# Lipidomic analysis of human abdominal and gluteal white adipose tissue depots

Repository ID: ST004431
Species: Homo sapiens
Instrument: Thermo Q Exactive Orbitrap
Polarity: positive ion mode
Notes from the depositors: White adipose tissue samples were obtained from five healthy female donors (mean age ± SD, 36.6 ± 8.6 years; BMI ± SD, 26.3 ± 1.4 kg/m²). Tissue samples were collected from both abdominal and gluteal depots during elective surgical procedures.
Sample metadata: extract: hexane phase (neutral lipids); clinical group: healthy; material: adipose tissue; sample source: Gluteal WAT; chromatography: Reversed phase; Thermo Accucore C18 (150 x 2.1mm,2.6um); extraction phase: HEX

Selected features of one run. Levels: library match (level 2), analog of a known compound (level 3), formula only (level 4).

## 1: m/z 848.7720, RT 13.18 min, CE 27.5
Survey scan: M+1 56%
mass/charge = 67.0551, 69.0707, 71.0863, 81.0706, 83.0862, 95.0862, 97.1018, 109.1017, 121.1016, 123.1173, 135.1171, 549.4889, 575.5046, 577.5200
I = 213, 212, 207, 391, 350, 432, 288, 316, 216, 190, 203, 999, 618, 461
assignment = C5H7+, C5H9+, C5H11+, C6H9+, C6H11+, C7H11+, C7H13+, C8H13+, -, -, -, C35H65O4+, C37H67O4+, C37H69O4+
-> triacylglycerol; TG 50:2; C53H98O6; [M+NH4]+.

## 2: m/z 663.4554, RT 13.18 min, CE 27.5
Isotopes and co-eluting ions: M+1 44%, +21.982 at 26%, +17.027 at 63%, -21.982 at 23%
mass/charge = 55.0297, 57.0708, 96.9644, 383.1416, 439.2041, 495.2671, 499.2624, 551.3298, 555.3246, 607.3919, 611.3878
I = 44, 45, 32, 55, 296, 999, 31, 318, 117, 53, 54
assignment = -, -, -, C22H24O4P+, C26H32O4P+, C30H40O4P+ (C12H24 lost), -, C34H48O4P+ (C8H16 lost), -, -, -
-> Neutral formula C42H63O4P ([M+H]+); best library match Tris(2,4-di-tert-butylphenyl)phosphate, SMILES CC(C)(C)c1ccc(OP(=O)(Oc2ccc(C(C)(C)C)cc2C(C)(C)C)Oc2ccc(C(C)(C)C)cc2C(C)(C)C)c(C(C)(C)C)c1. Isomers are not excluded.

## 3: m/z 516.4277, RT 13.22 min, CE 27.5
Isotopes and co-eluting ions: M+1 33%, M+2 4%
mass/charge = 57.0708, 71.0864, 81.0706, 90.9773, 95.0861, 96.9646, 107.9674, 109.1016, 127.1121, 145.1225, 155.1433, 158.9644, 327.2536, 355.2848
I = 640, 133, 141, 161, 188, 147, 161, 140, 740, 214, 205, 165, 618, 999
assignment = C4H9+, C5H11+, C6H9+, -, C7H11+, -, -, C8H13+, C8H15O+, C8H17O2+, C10H19O+, -, C19H35O4+ (C10H23NO2 lost), C21H39O4+ (C8H19NO2 lost)
-> C29H58NO6+; most likely C29H54O6 as [M+NH4]+. No structure assigned.

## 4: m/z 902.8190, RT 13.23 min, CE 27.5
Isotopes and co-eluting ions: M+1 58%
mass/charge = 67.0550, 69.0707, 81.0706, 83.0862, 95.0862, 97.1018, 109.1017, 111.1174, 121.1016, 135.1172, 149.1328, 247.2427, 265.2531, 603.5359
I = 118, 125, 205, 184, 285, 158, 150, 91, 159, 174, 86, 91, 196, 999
assignment = C5H7+, C5H9+, C6H9+, C6H11+, C7H11+, C7H13+, C8H13+, C8H15+, -, -, -, C18H31+, C18H33O+, C39H71O4+
-> [M+NH4]+ of TG 54:3, C57H104O6 (rule-based lipid annotation). Only the total of carbons and double bonds is known.

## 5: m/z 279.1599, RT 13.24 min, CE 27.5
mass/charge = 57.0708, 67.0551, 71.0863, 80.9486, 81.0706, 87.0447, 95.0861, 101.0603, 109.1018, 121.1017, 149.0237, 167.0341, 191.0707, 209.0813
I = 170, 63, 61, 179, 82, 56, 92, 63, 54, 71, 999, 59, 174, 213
assignment = C4H9+, C5H7+, C5H11+, -, C6H9+ (C10H14O4 lost), C4H7O2+ (C12H16O2 lost), C7H11+ (C9H12O4 lost), C5H9O2+ (C11H14O2 lost), C8H13+ (C8H10O4 lost), -, C8H5O3+ (C8H18O lost), C8H7O4+ (C8H16 lost), C11H11O3+ (C5H12O lost), C11H13O4+ (C5H10 lost)
-> C16H23O4+; most likely C16H22O4 as [M+H]+. No structure assigned.
Ranked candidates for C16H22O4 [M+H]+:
  6% 2-O-pentan-2-yl 1-O-propyl benzene-1,2-dicarboxylate, CCCOC(=O)c1ccccc1C(=O)OC(C)CCC
  4% Dibutyl phthalate, CCCCOC(=O)c1ccccc1C(=O)OCCCC
  3% Diisobutyl phthalate, CC(C)COC(=O)c1ccccc1C(=O)OCC(C)C
  87% something else

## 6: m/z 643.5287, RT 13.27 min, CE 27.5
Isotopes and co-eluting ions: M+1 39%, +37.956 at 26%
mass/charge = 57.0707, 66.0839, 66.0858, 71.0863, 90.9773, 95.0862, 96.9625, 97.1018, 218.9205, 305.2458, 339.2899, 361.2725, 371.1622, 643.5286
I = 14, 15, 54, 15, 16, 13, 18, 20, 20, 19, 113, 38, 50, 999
assignment = C4H9+, -, -, C5H11+, -, C7H11+, -, C7H13+, -, C18H34NaO2+, C21H39O3+, C21H38NaO3+, -, precursor
-> C39H72NaO5+; most likely C39H72O5 as [M+Na]+. No structure assigned.

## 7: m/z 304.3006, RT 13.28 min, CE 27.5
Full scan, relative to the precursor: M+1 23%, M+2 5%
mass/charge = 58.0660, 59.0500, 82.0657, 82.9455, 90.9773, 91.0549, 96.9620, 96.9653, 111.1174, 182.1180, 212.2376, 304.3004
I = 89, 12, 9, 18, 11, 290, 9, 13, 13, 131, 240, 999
assignment = C3H8N+, -, -, -, -, C7H7+, -, -, C8H15+ (C13H23N lost), -, C14H30N+ (C7H8 lost), precursor
-> [M]+ of C21H38N: Benzododecinium, CCCCCCCCCCCC[N+](C)(C)Cc1ccccc1, or an isomer much like it.
Ranked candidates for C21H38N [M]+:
  99% Benzododecinium, CCCCCCCCCCCC[N+](C)(C)Cc1ccccc1
  1% something else

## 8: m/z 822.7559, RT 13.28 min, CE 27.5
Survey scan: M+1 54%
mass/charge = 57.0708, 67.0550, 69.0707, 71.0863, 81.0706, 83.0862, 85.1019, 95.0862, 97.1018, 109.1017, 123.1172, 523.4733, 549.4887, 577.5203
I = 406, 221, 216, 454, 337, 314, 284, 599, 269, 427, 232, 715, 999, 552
assignment = C4H9+, C5H7+, C5H9+, C5H11+, C6H9+, C6H11+, C6H13+, C7H11+, C7H13+, C8H13+, -, C33H63O4+, C35H65O4+, C37H69O4+
-> [M+NH4]+ of TG 48:1, C51H96O6 (rule-based lipid annotation). Sum composition; the individual chains are not resolved.

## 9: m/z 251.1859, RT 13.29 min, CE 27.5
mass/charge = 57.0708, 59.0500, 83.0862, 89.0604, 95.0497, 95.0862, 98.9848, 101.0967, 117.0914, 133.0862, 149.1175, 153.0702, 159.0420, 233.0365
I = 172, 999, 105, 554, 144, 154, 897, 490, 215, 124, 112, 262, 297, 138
assignment = C4H9+ (C8H18O5 lost), C3H7O+ (C9H20O4 lost), C6H11+ (C6H16O5 lost), C4H9O2+ (C8H18O3 lost), C6H7O+ (C6H20O4 lost), C7H11+ (C5H16O5 lost), -, C6H13O+ (C6H14O4 lost), C6H13O2+ (C6H14O3 lost), C6H13O3+ (C6H14O2 lost), -, -, -, -
-> C12H27O5+; most likely C12H26O5 as [M+H]+. No structure assigned.

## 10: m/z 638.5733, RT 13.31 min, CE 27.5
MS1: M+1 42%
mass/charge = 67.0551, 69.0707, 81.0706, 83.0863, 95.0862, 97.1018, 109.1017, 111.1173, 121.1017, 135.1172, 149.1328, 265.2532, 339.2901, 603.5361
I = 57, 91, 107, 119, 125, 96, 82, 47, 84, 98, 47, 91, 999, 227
assignment = C5H7+, C5H9+, C6H9+, C6H11+, C7H11+, C7H13+, C8H13+, C8H15+, -, -, -, C18H33O+, C21H39O3+, C39H71O4+ (H2O + NH3 lost)
-> [M+NH4]+ of DG 18:1_18:1, C39H72O5 (rule-based lipid annotation).

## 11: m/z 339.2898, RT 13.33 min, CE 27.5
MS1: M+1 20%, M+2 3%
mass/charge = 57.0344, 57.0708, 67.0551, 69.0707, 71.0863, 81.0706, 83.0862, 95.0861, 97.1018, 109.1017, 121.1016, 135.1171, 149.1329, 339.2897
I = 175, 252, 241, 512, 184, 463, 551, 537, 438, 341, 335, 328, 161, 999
assignment = C3H5O+, C4H9+, C5H7+, C5H9+, C5H11+, C6H9+, C6H11+, C7H11+, C7H13+, C8H13+, -, -, -, precursor
-> Ion formula C21H39O3+; adduct and structure open. Possibly formed in the source.

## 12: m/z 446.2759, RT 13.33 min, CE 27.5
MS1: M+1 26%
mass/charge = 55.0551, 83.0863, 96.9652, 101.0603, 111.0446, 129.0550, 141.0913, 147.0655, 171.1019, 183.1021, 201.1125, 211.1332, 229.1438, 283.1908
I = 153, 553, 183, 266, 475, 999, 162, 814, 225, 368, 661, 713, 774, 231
assignment = C4H7+, C6H11+, -, C5H9O2+, C6H7O2+, C6H9O3+, C8H13O2+, C6H11O4+, C9H15O3+, C10H15O3+, C10H17O4+, C12H19O3+, C12H21O4+, C16H27O4+ (C6H13NO4 lost)
-> C22H40NO8+; most likely C22H36O8 as [M+NH4]+. No structure assigned.
Ranked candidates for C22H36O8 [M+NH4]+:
  9% O=C1CCCCC(=O)OCCCCOC(=O)CCCCC(=O)OCCCCCCO1 (in silico)
  4% CC1(C)COC(=O)CCCCC(=O)OCC(C)(C)COC(=O)CCCCC(=O)OC1
  3% O=C1CCCCCCC(=O)OCCCCOC(=O)CCCCC(=O)OCCCCO1 (in silico)
  84% something else

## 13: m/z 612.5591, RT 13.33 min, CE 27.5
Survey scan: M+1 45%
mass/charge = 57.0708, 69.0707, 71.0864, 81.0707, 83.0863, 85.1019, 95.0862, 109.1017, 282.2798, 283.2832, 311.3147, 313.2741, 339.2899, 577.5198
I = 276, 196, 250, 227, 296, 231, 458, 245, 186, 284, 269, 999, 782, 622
assignment = C4H9+, C5H9+, C5H11+, C6H9+, C6H11+, C6H13+, C7H11+, C8H13+, C18H36NO+, -, -, -, C21H39O3+, -
-> Level 3: DG 16:0_18:1 | C37H70O5 | [M+NH4]+. Double-bond positions are not determined.

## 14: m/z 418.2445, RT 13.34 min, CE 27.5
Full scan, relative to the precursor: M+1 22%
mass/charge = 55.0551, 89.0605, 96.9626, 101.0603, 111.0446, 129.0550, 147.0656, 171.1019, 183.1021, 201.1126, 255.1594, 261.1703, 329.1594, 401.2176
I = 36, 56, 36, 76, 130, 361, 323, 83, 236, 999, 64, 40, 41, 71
assignment = -, C4H9O2+, -, C5H9O2+, C6H7O2+, C6H9O3+, C6H11O4+, C9H15O3+, C10H15O3+, C10H17O4+, C14H23O4+ (C6H13NO4 lost), C13H25O5+ (C7H11NO3 lost), -, C20H33O8+ (NH3 lost)
-> Ion formula C20H36NO8+; adduct and structure open.

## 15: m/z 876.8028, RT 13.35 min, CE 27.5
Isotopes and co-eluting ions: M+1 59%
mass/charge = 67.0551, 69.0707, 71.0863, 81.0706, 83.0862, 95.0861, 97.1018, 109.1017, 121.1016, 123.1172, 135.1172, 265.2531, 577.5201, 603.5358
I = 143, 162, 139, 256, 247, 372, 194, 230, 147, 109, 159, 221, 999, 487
assignment = C5H7+, C5H9+, C5H11+, C6H9+, C6H11+, C7H11+, C7H13+, C8H13+, -, -, -, C18H33O+, C37H69O4+, C39H71O4+
-> triacylglycerol; TG 52:2; C55H102O6; [M+NH4]+. Only the total of carbons and double bonds is known.

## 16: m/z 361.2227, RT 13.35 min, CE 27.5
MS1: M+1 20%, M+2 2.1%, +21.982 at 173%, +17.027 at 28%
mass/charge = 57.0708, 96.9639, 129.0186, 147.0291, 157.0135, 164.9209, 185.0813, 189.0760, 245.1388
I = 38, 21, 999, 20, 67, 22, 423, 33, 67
assignment = C4H9+ (piece *CCCC), -, C5H5O4+, -, C6H5O5+, -, C9H13O4+ (C9H20O3 lost), -, -
-> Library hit: Tributyl citrate; C18H32O7; [M+H]+; CCCCOC(=O)CC(O)(CC(=O)OCCCC)C(=O)OCCCC.

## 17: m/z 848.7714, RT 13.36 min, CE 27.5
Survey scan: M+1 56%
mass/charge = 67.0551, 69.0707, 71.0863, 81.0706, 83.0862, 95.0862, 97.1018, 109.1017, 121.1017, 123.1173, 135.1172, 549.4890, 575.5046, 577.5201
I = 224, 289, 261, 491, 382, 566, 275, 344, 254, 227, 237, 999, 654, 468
assignment = C5H7+, C5H9+, C5H11+, C6H9+, C6H11+, C7H11+, C7H13+, C8H13+, -, -, -, C35H65O4+, C37H67O4+, C37H69O4+
-> Level 3: TG 50:2 | C53H98O6 | [M+NH4]+.

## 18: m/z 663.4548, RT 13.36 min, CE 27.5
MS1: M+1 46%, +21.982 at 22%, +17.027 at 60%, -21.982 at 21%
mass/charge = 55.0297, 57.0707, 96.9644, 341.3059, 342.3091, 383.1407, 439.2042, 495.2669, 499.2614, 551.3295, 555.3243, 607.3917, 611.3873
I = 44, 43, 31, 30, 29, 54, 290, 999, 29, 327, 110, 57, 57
assignment = -, -, -, -, -, -, C26H32O4P+, C30H40O4P+ (C12H24 lost), -, C34H48O4P+ (C8H16 lost), -, -, -
-> Putatively Tris(2,4-di-tert-butylphenyl)phosphate (C42H63O4P, [M+H]+): CC(C)(C)c1ccc(OP(=O)(Oc2ccc(C(C)(C)C)cc2C(C)(C)C)Oc2ccc(C(C)(C)C)cc2C(C)(C)C)c(C(C)(C)C)c1

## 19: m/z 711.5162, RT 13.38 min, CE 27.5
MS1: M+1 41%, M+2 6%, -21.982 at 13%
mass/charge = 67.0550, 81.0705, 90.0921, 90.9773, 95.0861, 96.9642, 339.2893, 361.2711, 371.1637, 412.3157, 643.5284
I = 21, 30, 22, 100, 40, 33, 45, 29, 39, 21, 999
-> Unassigned.

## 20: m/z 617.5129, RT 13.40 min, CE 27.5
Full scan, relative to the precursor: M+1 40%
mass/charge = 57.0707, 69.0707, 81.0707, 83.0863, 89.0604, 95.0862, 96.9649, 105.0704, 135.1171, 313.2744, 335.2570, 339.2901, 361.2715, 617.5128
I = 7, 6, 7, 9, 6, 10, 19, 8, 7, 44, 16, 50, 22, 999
assignment = C4H9+, C5H9+, C6H9+, C6H11+, -, C7H11+, -, C8H9+, -, C19H37O3+, C19H36NaO3+, C21H39O3+, -, precursor
-> Best ion formula, uncertain: C37H70NaO5+.

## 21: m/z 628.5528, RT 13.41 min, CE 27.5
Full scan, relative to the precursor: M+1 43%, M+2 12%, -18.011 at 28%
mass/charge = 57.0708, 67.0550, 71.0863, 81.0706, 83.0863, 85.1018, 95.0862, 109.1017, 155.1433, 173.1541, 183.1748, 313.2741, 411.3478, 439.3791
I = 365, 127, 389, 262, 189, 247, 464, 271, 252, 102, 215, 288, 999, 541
assignment = C4H9+, C5H7+, C5H11+, C6H9+, C6H11+, C6H13+, C7H11+, C8H13+, C10H19O+, C10H21O2+, C12H23O+, -, C25H47O4+, C27H51O4+ (C10H23NO2 lost)
-> Lipid: TG 34:0 (C37H70O6, [M+NH4]+). Sum composition; the individual chains are not resolved.

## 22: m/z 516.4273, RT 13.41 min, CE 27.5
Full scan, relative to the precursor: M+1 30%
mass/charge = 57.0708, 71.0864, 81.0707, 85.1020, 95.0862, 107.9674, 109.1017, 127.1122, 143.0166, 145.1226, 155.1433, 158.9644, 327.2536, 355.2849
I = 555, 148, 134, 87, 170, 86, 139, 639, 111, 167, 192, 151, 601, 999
assignment = C4H9+, C5H11+, C6H9+, C6H13+, C7H11+, -, C8H13+, C8H15O+, -, C8H17O2+, C10H19O+, -, C19H35O4+ (C10H23NO2 lost), C21H39O4+ (C8H19NO2 lost)
-> C29H58NO6+; most likely C29H54O6 as [M+NH4]+. No structure assigned. Class: Glycerolipids.

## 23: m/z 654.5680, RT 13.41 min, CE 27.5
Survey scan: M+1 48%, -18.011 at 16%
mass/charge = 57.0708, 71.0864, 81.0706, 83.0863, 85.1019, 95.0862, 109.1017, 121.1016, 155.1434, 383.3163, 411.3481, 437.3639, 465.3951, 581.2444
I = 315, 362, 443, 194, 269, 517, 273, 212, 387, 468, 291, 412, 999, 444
assignment = C4H9+, C5H11+, C6H9+, C6H11+, C6H13+, C7H11+, C8H13+, -, C10H19O+, C23H43O4+, C25H47O4+, C27H49O4+, C29H53O4+ (C10H23NO2 lost), -
-> [M+NH4]+ of TG 36:1, C39H72O6 (rule-based lipid annotation).

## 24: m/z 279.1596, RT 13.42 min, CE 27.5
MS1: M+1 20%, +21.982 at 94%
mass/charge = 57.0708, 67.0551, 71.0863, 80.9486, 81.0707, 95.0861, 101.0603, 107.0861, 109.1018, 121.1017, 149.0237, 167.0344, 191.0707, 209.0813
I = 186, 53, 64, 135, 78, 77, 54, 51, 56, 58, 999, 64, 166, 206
assignment = C4H9+, C5H7+, C5H11+, -, C6H9+ (C10H14O4 lost), C7H11+ (C9H12O4 lost), C5H9O2+ (C11H14O2 lost), C8H11+ (C8H12O4 lost), C8H13+ (C8H10O4 lost), -, C8H5O3+ (C8H18O lost), C8H7O4+ (C8H16 lost), C11H11O3+ (C5H12O lost), C11H13O4+ (C5H10 lost)
-> C16H23O4+; most likely C16H22O4 as [M+H]+. No structure assigned.
Ranked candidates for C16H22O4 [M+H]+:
  6% 2-O-pentan-2-yl 1-O-propyl benzene-1,2-dicarboxylate, CCCOC(=O)c1ccccc1C(=O)OC(C)CCC
  4% Dibutyl phthalate, CCCCOC(=O)c1ccccc1C(=O)OCCCC
  3% Diisobutyl phthalate, CC(C)COC(=O)c1ccccc1C(=O)OCC(C)C
  87% something else

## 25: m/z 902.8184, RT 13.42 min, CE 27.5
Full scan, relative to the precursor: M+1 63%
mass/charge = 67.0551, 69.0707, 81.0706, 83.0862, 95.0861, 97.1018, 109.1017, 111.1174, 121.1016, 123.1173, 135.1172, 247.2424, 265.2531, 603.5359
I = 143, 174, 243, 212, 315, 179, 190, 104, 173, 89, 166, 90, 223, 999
assignment = C5H7+, C5H9+, C6H9+, C6H11+, C7H11+, C7H13+, C8H13+, C8H15+, -, -, -, C18H31+, C18H33O+, C39H71O4+
-> Level 3: TG 54:3 | C57H104O6 | [M+NH4]+. Only the total of carbons and double bonds is known.

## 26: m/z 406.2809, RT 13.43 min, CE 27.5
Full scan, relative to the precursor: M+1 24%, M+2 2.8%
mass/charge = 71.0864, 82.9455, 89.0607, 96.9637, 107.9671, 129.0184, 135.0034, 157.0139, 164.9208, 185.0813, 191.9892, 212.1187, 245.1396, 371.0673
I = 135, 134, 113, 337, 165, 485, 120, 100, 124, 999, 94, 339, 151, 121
assignment = C5H11+, -, C4H9O2+, -, -, C5H5O4+, -, C6H5O5+, -, C9H13O4+, -, -, C12H21O5+ (C8H19NO2 lost), -
-> C20H40NO7+; most likely C20H36O7 as [M+NH4]+. No structure assigned. Class: Carboxylic acids and derivatives.
Ranked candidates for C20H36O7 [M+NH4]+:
  20% CCCCCCOC(=O)C(O)(CC(=O)OCCCC)CC(=O)OCCCC
  12% CCCCCCOC(=O)CC(O)(CC(=O)OCCCC)C(=O)OCCCC (in silico)
  68% something else

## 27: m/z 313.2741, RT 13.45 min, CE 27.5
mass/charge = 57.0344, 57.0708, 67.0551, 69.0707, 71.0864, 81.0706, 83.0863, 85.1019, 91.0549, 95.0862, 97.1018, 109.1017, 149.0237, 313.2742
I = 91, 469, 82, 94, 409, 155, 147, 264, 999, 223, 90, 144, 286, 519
assignment = C3H5O+, C4H9+, C5H7+, C5H9+, C5H11+, C6H9+, C6H11+, C6H13+, C7H7+, C7H11+, C7H13+, C8H13+, -, precursor
-> Ion formula C19H37O3+; adduct and structure open. Possibly formed in the source.

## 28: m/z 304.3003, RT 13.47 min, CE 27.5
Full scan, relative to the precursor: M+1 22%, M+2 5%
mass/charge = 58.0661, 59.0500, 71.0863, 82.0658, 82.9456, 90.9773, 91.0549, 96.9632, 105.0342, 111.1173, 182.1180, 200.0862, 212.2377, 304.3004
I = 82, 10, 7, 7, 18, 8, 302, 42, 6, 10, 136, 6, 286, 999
assignment = C3H8N+, -, -, -, -, -, C7H7+, -, -, -, -, -, C14H30N+ (C7H8 lost), precursor
-> [M]+ of C21H38N: Benzododecinium, CCCCCCCCCCCC[N+](C)(C)Cc1ccccc1, or an isomer much like it.
Ranked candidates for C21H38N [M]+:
  99% Benzododecinium, CCCCCCCCCCCC[N+](C)(C)Cc1ccccc1
  1% something else

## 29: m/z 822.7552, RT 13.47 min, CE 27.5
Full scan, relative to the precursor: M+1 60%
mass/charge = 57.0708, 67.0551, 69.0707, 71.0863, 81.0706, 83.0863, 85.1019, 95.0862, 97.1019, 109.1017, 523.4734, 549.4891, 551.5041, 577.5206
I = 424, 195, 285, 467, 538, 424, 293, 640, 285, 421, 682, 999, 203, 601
assignment = C4H9+, C5H7+, C5H9+, C5H11+, C6H9+, C6H11+, C6H13+, C7H11+, C7H13+, C8H13+, C33H63O4+, C35H65O4+, -, C37H69O4+
-> Level 3: TG 48:1 | C51H96O6 | [M+NH4]+.

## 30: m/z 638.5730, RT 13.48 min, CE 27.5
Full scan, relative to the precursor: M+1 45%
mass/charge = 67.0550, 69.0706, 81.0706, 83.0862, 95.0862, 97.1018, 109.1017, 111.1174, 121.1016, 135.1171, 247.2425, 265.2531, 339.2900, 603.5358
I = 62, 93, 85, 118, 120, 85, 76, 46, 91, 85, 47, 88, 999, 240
assignment = C5H7+, C5H9+, C6H9+, C6H11+, C7H11+, C7H13+, C8H13+, C8H15+, -, -, C18H31+, C18H33O+, C21H39O3+, C39H71O4+ (H2O + NH3 lost)
-> Lipid: DG 18:1_18:1 (C39H72O5, [M+NH4]+).
